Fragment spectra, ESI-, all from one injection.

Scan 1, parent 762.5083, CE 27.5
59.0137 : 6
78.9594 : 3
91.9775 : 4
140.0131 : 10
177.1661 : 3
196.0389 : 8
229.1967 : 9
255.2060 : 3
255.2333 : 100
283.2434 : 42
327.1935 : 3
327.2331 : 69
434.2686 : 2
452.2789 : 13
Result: Lipid: PE 16:0_22:6 (C43H74NO8P, [M-H]-). Eluted at 8.9 min.
Annotated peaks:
m/z 283.2434 C21H31-
m/z 255.2333 C16H31O2-
m/z 229.1967 C17H25-
m/z 196.0389 C5H11NO5P-
m/z 140.0131 C2H7NO4P-
m/z 59.0137 C2H3O2-

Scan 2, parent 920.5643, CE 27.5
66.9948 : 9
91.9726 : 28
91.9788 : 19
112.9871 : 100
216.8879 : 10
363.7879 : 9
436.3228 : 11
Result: Composition C48H84NNaO12P-; not identified further. Another ion of the same compound would help confirm this. Eluted at 8.9 min.

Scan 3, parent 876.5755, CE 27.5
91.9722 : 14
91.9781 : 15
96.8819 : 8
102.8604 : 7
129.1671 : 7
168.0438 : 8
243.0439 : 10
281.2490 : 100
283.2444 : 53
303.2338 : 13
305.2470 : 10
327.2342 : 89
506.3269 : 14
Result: Composition C49H83NO10P-; not identified further. Class: Glycerophospholipids. Eluted at 8.9 min.
Annotated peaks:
m/z 303.2338 C20H31O2-
m/z 283.2444 C21H31-
m/z 281.2490 C18H33O2-
m/z 243.0439 C10H12O5P-
m/z 168.0438 C4H11NO4P-

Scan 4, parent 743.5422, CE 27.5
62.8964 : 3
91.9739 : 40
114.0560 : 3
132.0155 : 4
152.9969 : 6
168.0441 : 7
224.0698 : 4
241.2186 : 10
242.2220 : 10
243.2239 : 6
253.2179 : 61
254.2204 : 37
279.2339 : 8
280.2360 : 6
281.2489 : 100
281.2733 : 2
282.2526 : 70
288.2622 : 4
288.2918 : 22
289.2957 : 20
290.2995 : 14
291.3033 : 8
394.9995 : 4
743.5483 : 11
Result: Unknown. Eluted at 9.0 min.

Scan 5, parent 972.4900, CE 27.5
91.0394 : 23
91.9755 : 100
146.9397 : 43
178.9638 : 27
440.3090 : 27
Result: Unknown. Eluted at 9.0 min.

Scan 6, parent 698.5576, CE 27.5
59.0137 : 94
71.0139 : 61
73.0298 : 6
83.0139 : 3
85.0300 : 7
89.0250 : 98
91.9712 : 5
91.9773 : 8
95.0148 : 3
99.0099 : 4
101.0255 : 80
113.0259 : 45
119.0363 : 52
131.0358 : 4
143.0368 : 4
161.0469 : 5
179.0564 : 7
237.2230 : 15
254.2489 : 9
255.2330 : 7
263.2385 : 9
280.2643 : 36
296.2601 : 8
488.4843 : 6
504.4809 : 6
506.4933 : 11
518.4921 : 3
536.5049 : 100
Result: Lipid HexCer 34:1;O2 (C40H77NO8, [M-H]-); chains and positions are not fixed. Eluted at 9.0 min.
Annotated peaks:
m/z 536.5049 C34H66NO3- loss of C6H10O5
m/z 506.4933 C33H64NO2- loss of C7H12O6
m/z 504.4809 C33H62NO2- loss of C7H14O6
m/z 488.4843 C33H62NO-
m/z 296.2601 C18H34NO2-
m/z 280.2643 C18H34NO-
m/z 263.2385 C18H31O-
m/z 255.2330 C16H31O2-
m/z 254.2489 C16H32NO-
m/z 237.2230 C16H29O-
m/z 179.0564 C6H11O6-
m/z 161.0469 C6H9O5-
m/z 119.0363 C4H7O4-
m/z 113.0259 C5H5O3-
m/z 101.0255 C4H5O3-
m/z 89.0250 C3H5O3-
m/z 85.0300 C4H5O2-
m/z 73.0298 C3H5O2-
m/z 71.0139 C3H3O2-
m/z 59.0137 C2H3O2-

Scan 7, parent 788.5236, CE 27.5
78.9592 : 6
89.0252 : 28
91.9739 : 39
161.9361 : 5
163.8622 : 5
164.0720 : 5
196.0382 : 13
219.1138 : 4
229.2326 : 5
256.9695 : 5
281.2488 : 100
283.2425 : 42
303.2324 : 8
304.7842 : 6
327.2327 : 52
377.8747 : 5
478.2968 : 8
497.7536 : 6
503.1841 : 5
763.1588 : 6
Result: Head-group and chain ions give phosphatidylethanolamine: PE 18:1_22:6, C45H76NO8P, [M-H]-. Eluted at 9.0 min.
Annotated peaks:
m/z 303.2324 C20H31O2-
m/z 283.2425 C21H31-
m/z 281.2488 C18H33O2-
m/z 196.0382 C5H11NO5P-
m/z 164.0720 C9H10NO2-
m/z 89.0252 C3H5O3-
m/z 78.9592 O3P-

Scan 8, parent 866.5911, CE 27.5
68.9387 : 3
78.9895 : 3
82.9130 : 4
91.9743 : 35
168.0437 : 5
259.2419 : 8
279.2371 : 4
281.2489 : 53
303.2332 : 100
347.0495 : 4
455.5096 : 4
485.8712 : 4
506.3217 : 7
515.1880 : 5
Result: Composition C48H85NO10P-; not identified further. Eluted at 9.0 min.
Annotated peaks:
m/z 303.2332 C20H31O2-
m/z 281.2489 C18H33O2-
m/z 168.0437 C4H11NO4P-

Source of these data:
Sample origin: Mus musculus
Instrument: Thermo Q Exactive Orbitrap
Treatment: dimethyl fumarate
Material: blood plasma
Medium: linoleic acid-enriched diet
Sample: diet: LA; sample source: Plasma
Data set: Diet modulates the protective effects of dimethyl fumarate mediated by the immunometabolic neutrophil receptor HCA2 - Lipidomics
